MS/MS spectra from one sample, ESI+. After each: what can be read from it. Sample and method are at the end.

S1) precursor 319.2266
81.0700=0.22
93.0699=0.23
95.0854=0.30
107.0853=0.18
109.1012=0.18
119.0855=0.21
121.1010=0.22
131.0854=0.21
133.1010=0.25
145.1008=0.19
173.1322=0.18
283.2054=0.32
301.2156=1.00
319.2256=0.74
Ion formula C20H31O3+; adduct and structure open. Confidence 1.00. Retention 599 s.
Assigned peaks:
  81.0700 C6H9+
  93.0699 C7H9+
  95.0854 C7H11+
  107.0853 C8H11+
  109.1012 C8H13+
  119.0855 C9H11+
  121.1010 C9H13+
  131.0854 C10H11+
  133.1010 C10H13+
  145.1008 C11H13+
  173.1322 C13H17+
  283.2054 C20H27O+ loss of 2 H2O
  301.2156 C20H29O2+ loss of H2O
  319.2256 precursor

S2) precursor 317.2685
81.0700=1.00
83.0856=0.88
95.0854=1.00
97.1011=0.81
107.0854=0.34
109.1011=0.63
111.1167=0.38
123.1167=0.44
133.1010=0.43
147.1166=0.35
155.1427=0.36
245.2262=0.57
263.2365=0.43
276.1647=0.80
Level 3: related to the [M+H]+ ion of 8-hydroxy-8-(3-octyloxiran-2-yl)octanoic acid, CCCCCCCCC1OC1C(O)CCCCCCC(=O)O, with +H2 (+2.0157 Da). Ion C18H37O4+, neutral C18H36O4. Treat the relationship as a lead only. Retention 601 s.
Assigned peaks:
  81.0700 C6H9+
  83.0856 C6H11+
  95.0854 C7H11+
  97.1011 C7H13+
  107.0854 C8H11+
  109.1011 C8H13+
  111.1167 C8H15+
  123.1167 C9H15+
  133.1010 C10H13+
  147.1166 C11H15+
  155.1427 C10H19O+
  245.2262 C18H29+ loss of H8O4
  263.2365 C18H31O+ loss of 3 H2O

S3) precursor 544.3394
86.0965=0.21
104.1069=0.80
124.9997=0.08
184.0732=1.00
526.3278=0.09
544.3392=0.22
Lipid: LPC 20:4 (C28H50NO7P, [M+H]+). The chain is known only by its carbons and double bonds. Retention 602 s.
Assigned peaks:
  86.0965 C5H12N+
  104.1069 C5H14NO+
  124.9997 C2H6O4P+
  184.0732 C5H15NO4P+
  526.3278 C28H49NO6P+ loss of H2O
  544.3392 precursor

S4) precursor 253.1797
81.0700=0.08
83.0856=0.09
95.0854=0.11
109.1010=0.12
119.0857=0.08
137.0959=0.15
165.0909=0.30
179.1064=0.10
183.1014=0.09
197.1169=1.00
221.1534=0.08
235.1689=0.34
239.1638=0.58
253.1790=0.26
Likely formula C15H24O3 ([M+H]+, ion C15H25O3+). Confidence 0.93. Retention 603 s.
Assigned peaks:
  81.0700 C6H9+
  83.0856 C6H11+
  95.0854 C7H11+
  109.1010 C8H13+
  119.0857 C9H11+
  137.0959 C9H13O+
  165.0909 C10H13O2+ loss of C5H12O
  179.1064 C11H15O2+ loss of C4H10O
  183.1014 C10H15O3+ loss of C5H10
  197.1169 C11H17O3+ loss of C4H8
  221.1534 C14H21O2+ loss of CH4O
  235.1689 C15H23O2+ loss of H2O
  239.1638 C14H23O3+ loss of CH2
  253.1790 precursor

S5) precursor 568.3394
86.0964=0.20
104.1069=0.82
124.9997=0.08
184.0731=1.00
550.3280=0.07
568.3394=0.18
Fragments are those of a lysophosphatidylcholine. Mass fits LPC 22:6, C30H50NO7P, as [M+H]+. Retention 603 s.
Assigned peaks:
  86.0964 C5H12N+
  104.1069 C5H14NO+
  124.9997 C2H6O4P+
  184.0731 C5H15NO4P+
  550.3280 C30H49NO6P+ loss of H2O
  568.3394 precursor

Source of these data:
Source given for the study: environmental samples
Instrument: Q Exactive
Preparation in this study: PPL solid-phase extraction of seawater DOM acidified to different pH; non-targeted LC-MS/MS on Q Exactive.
Extract: PPL solid-phase extraction at pH 6
Setting: coastal pier, seawater
Material: seawater dissolved organic matter
Treatment: sample pH 6 before extraction
Project: Non-targted LC-MS/MS of SIO Pier DOM samples pH-opti
Tags: DOM, non-targted metabolomics, San Diego, Ocean
MassIVE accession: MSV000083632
